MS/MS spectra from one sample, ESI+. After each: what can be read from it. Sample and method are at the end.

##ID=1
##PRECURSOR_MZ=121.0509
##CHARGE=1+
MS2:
121.0509:999 = precursor
94.0399:574 = C4H4N3+ loss of HCN
77.0126:14 = C4HN2+ loss of CH4N2
67.0294:233 = C3H3N2+ loss of C2H2N2
52.0182:44 = C3H2N+ loss of C2H3N3
43.0295:19
ID: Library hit: Purine; C5H4N4; [M+H]+; c1ncc2nc[nH]c2n1. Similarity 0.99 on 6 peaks.

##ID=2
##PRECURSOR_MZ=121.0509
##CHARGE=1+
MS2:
121.0507:999 = precursor
94.0402:559 = C4H4N3+ loss of HCN
67.0296:160 = C3H3N2+ loss of C2H2N2
52.0185:46 = C3H2N+ loss of C2H3N3
43.0296:14
40.0180:14 = C2H2N+ loss of C3H3N3
ID: [M+H]+ of Purine (C5H4N4); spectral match. c1ncc2nc[nH]c2n1 Regioisomers cannot be ruled out by MS2. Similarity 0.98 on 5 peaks.

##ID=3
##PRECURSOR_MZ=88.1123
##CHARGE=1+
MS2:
88.1116:110 = precursor
71.9279:50
70.0644:24
60.0813:211 = C3H10N+ loss of C2H4
59.9304:48
58.0661:32
55.9579:42
55.9341:47
55.0414:22
46.0654:999 = C2H8N+ loss of C3H6
44.0498:180 = C2H6N+ loss of C3H8
43.0546:530 = C3H7+ loss of C2H7N
42.0331:26
41.0389:515 = C3H5+ loss of C2H9N
ID: Ion formula probably C5H14N+.

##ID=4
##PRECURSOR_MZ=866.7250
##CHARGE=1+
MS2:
866.7154:999 = precursor
849.6974:334 = C55H93O6+ loss of NH3
623.5025:92 = C41H67O4+
599.5021:143 = C39H67O4+
597.4885:133 = C39H65O4+
595.4703:300 = C39H63O4+
573.4866:189 = C37H65O4+
571.4705:256 = C37H63O4+
569.4547:317 = C37H61O4+
547.4717:202 = C35H63O4+
546.4550:92
545.4562:577 = C35H61O4+
287.2375:73 = C20H31O+
283.2258:66 = C17H31O3+
269.2252:78 = C20H29+
261.2218:108 = C18H29O+
203.1801:88 = C15H23+
201.1638:76 = C15H21+
109.1002:74 = C8H13+
95.0850:82 = C7H11+
67.0541:122 = C5H7+
55.0543:70 = C4H7+
ID: Lipid: TG 52:7 (C55H92O6, [M+NH4]+). Only the total of carbons and double bonds is known.

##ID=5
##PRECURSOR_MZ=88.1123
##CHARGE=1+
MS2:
88.1110:76 = precursor
71.9270:22
60.0807:67 = C3H10N+ loss of C2H4
58.0662:104
55.9577:51
55.9342:29
46.0656:999 = C2H8N+ loss of C3H6
44.0493:163 = C2H6N+ loss of C3H8
43.0545:545 = C3H7+ loss of C2H7N
41.0390:430 = C3H5+ loss of C2H9N
ID: Ion formula probably C5H14N+.

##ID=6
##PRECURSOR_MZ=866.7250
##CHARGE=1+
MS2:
850.6951:110
849.6930:510 = C55H93O6+ loss of NH3
623.4982:230
606.5543:137
599.5033:383 = C39H67O4+
597.4832:140
595.4714:486 = C39H63O4+
573.4875:322 = C37H65O4+
571.4699:494 = C37H63O4+
569.4546:537 = C37H61O4+
547.4690:362
546.4570:172
545.4556:999 = C35H61O4+
339.2893:114 = C21H39O3+
337.2727:149 = C21H37O3+
287.2364:140 = C20H31O+
285.2226:116
269.2276:139
243.2094:129 = C18H27+
233.1900:127 = C16H25O+
95.0852:164 = C7H11+
81.0690:165 = C6H9+
ID: [M+NH4]+ of TG 52:7, C55H92O6 (rule-based lipid annotation). Sum composition; the individual chains are not resolved.

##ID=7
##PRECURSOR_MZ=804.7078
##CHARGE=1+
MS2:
804.7053:281 = precursor
787.6748:64
603.5228:60
601.5186:184 = C39H69O4+
588.5057:97
587.5027:382 = C38H67O4+
573.4886:122 = C37H65O4+
561.4906:110
560.4733:44
559.4703:151 = C36H63O4+
547.4707:128 = C35H63O4+
545.4546:145 = C35H61O4+
533.4541:159 = C34H61O4+
521.4595:58
520.4431:83
519.4400:437 = C33H59O4+
509.4519:80
508.4406:128
507.4393:999 = C32H59O4+
505.4232:205 = C32H57O4+
263.2343:43
71.0864:57 = C5H11+
ID: Level 3: TG 47:3 | C50H90O6 | [M+NH4]+. Only the total of carbons and double bonds is known.

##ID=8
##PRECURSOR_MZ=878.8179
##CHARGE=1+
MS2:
878.8154:412 = precursor
606.5551:159
605.5494:894 = C39H73O4+
580.5376:124
579.5335:936 = C37H71O4+
578.5214:161
577.5189:999 = C37H69O4+
559.4719:37
130.1598:40 = C8H20N+
109.1000:26
95.0841:37
81.0698:24
ID: [M+NH4]+ of TG 52:1, C55H104O6 (rule-based lipid annotation). Sum composition; the individual chains are not resolved.

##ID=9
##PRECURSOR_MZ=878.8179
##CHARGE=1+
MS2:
878.8126:374 = precursor
621.4866:32
606.5502:164
605.5494:982 = C39H73O4+
580.5388:153
579.5335:936 = C37H71O4+
578.5214:157
577.5181:999 = C37H69O4+
559.4716:37
265.2511:28
97.1003:33
83.0846:26
57.0698:28
ID: Lipid: TG 52:1 (C55H104O6, [M+NH4]+).

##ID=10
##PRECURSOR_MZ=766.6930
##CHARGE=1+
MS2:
766.6909:119 = precursor
578.5225:73
577.5190:514 = C37H69O4+
550.4912:55
549.4878:419 = C35H65O4+
523.4719:124 = C33H63O4+
522.4582:65
521.4564:477 = C33H61O4+
496.4434:24
495.4401:201 = C31H59O4+
494.4279:117
493.4254:989 = C31H57O4+
468.4131:110
467.4102:999 = C29H55O4+
265.2526:23
95.0857:26
71.0856:20
57.0700:32
ID: Level 3: TG 44:1 | C47H88O6 | [M+NH4]+. Only the total of carbons and double bonds is known.

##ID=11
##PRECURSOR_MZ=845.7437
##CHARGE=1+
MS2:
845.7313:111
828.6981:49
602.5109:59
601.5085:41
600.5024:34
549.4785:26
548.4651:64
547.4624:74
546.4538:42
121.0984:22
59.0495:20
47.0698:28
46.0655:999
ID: No confident match or formula.

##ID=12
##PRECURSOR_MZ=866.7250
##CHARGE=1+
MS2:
866.7177:985 = precursor
849.6920:396 = C55H93O6+ loss of NH3
623.5035:90 = C41H67O4+
621.4862:222 = C41H65O4+
599.5012:264 = C39H67O4+
597.4848:99 = C39H65O4+
595.4702:164 = C39H63O4+
593.5115:91 = C37H69O5+
593.4556:111 = C39H61O4+
573.4877:261 = C37H65O4+
571.4690:329 = C37H63O4+
569.4533:361 = C37H61O4+
548.4726:152
547.4701:999 = C35H63O4+
545.4547:729 = C35H61O4+
287.2352:131
285.2400:240
285.2213:292 = C20H29O+
269.2260:137 = C20H29+
267.2117:123
261.2196:97
201.1629:164 = C15H21+
ID: triacylglycerol; TG 52:7; C55H92O6; [M+NH4]+. Sum composition; the individual chains are not resolved.

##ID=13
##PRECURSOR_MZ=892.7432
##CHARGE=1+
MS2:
892.7379:506 = precursor
876.7150:45
875.7095:341 = C57H95O6+ loss of NH3
857.7037:45 = C57H93O5+ loss of H2O + NH3
599.4988:38
598.4886:143
597.4868:999 = C39H65O4+
596.4760:87
595.4711:484 = C39H63O4+
337.2711:32
317.2484:47 = C21H33O2+
261.2216:109 = C18H29O+
259.2070:38
243.2089:37
175.1461:35
161.1310:32
159.1159:34
109.1002:31
105.0701:28
95.0853:27
81.0692:43 = C6H9+
46.0654:46 = C2H8N+
ID: Lipid: TG 54:8 (C57H94O6, [M+NH4]+). Sum composition; the individual chains are not resolved.

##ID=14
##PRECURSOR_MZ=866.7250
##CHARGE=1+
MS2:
866.7205:859 = precursor
849.6937:306 = C55H93O6+ loss of NH3
623.4999:115 = C41H67O4+
621.4857:317 = C41H65O4+
599.5013:180 = C39H67O4+
597.4879:86 = C39H65O4+
593.5126:97 = C37H69O5+
593.4575:90 = C39H61O4+
573.4857:230 = C37H65O4+
571.4698:250 = C37H63O4+
569.4523:242
548.4746:146
547.4709:999 = C35H63O4+
545.4551:575 = C35H61O4+
337.2726:106 = C21H37O3+
287.2382:141
285.2278:171
269.2264:86 = C20H29+
267.2102:132 = C20H27+
203.1797:141 = C15H23+
201.1644:119 = C15H21+
95.0854:87 = C7H11+
ID: Lipid: TG 52:7 (C55H92O6, [M+NH4]+). Only the total of carbons and double bonds is known.

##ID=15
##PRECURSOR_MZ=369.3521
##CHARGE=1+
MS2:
369.3517:999 = precursor
259.2424:171 = C19H31+
245.2245:184
243.2113:230 = C18H27+
233.2261:298 = C17H29+
215.1792:191 = C16H23+
189.1629:258 = C14H21+
175.1474:400 = C13H19+
161.1317:627 = C12H17+
149.1322:393 = C11H17+
147.1170:944 = C11H15+
135.1176:254 = C10H15+
123.1158:306 = C9H15+
121.0994:177
111.1173:273 = C8H15+
109.1006:403 = C8H13+
107.0855:170 = C8H11+
95.0852:563 = C7H11+
83.0862:172 = C6H11+
81.0691:459 = C6H9+
71.0854:166 = C5H11+
69.0697:360 = C5H9+
ID: Ion formula C27H45+; adduct and structure open. Likely class: Steroids and steroid derivatives.

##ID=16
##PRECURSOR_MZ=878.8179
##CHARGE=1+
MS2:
878.8135:394 = precursor
829.7147:56
606.5492:142
605.5490:895 = C39H73O4+
580.5367:160
579.5341:846 = C37H71O4+
578.5214:119
577.5182:999 = C37H69O4+
557.4620:21
549.4900:24
267.2707:23
262.2264:21
239.2359:21
111.1154:23
109.1006:37
97.0999:20
95.0876:21
85.1007:26
83.0860:25
81.0701:53 = C6H9+
67.0522:23
57.0694:39
ID: [M+NH4]+ of TG 52:1, C55H104O6 (rule-based lipid annotation).

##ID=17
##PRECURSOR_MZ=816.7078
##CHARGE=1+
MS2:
816.7045:468 = precursor
799.6816:168 = C51H91O6+ loss of NH3
603.5308:85
601.5148:104
576.5073:104
575.5021:999 = C37H67O4+
573.4846:151 = C37H65O4+
571.4709:181 = C37H63O4+
549.4849:75 = C35H65O4+
547.4713:111 = C35H63O4+
545.4572:160 = C35H61O4+
543.4401:517 = C35H59O4+
523.4706:213 = C33H63O4+
521.4567:236 = C33H61O4+
519.4387:342 = C33H59O4+
517.4219:264
495.4375:130
493.4228:80 = C31H57O4+
313.2726:146 = C19H37O3+
243.2108:81 = C18H27+
207.1736:156 = C14H23O+
189.1636:90 = C14H21+
ID: [M+NH4]+ of TG 48:4, C51H90O6 (rule-based lipid annotation).

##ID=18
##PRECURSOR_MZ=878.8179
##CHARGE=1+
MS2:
878.8096:469 = precursor
829.7223:45
606.5532:146
605.5493:999 = C39H73O4+
591.4891:27
580.5389:156
579.5339:910 = C37H71O4+
578.5204:144
577.5182:975 = C37H69O4+
565.5121:29
551.4938:37
549.4887:23
262.2216:22
261.2215:25
130.1573:21
95.0837:25
85.1022:35
83.0849:30
71.0861:58 = C5H11+
46.0651:48 = C2H8N+
ID: [M+NH4]+ of TG 52:1, C55H104O6 (rule-based lipid annotation). Only the total of carbons and double bonds is known.

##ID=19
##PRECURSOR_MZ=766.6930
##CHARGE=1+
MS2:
766.6885:134 = precursor
605.5507:119 = C39H73O4+
578.5206:51
577.5178:319 = C37H69O4+
552.5054:34
551.5018:150 = C35H67O4+
549.4860:217 = C35H65O4+
523.4695:54 = C33H63O4+
522.4587:24
521.4550:252 = C33H61O4+
496.4436:35
495.4395:234 = C31H59O4+
494.4268:108
493.4243:999 = C31H57O4+
468.4128:101
467.4091:814 = C29H55O4+
466.3934:25
465.3930:153 = C29H53O4+
313.2723:22
109.1001:23
71.0857:31
57.0700:52 = C4H9+
ID: Level 3: TG 44:1 | C47H88O6 | [M+NH4]+.

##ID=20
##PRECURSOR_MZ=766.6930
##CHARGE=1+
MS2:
766.6904:107 = precursor
605.5501:107 = C39H73O4+
578.5197:43
577.5186:312 = C37H69O4+
552.5067:37
551.5018:252 = C35H67O4+
550.4902:35
549.4861:255 = C35H65O4+
523.4716:59 = C33H63O4+
522.4591:27
521.4562:277 = C33H61O4+
496.4425:31
495.4395:233 = C31H59O4+
494.4285:138
493.4246:999 = C31H57O4+
468.4117:74
467.4090:858 = C29H55O4+
466.3964:32
465.3930:205 = C29H53O4+
155.1428:25
95.0851:26
57.0699:43 = C4H9+
ID: Lipid: TG 44:1 (C47H88O6, [M+NH4]+).

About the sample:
Organism: Homo sapiens
MS platform: 6545 Q-TOF LC/MS
Run details: dose: 10 uL injection
Study: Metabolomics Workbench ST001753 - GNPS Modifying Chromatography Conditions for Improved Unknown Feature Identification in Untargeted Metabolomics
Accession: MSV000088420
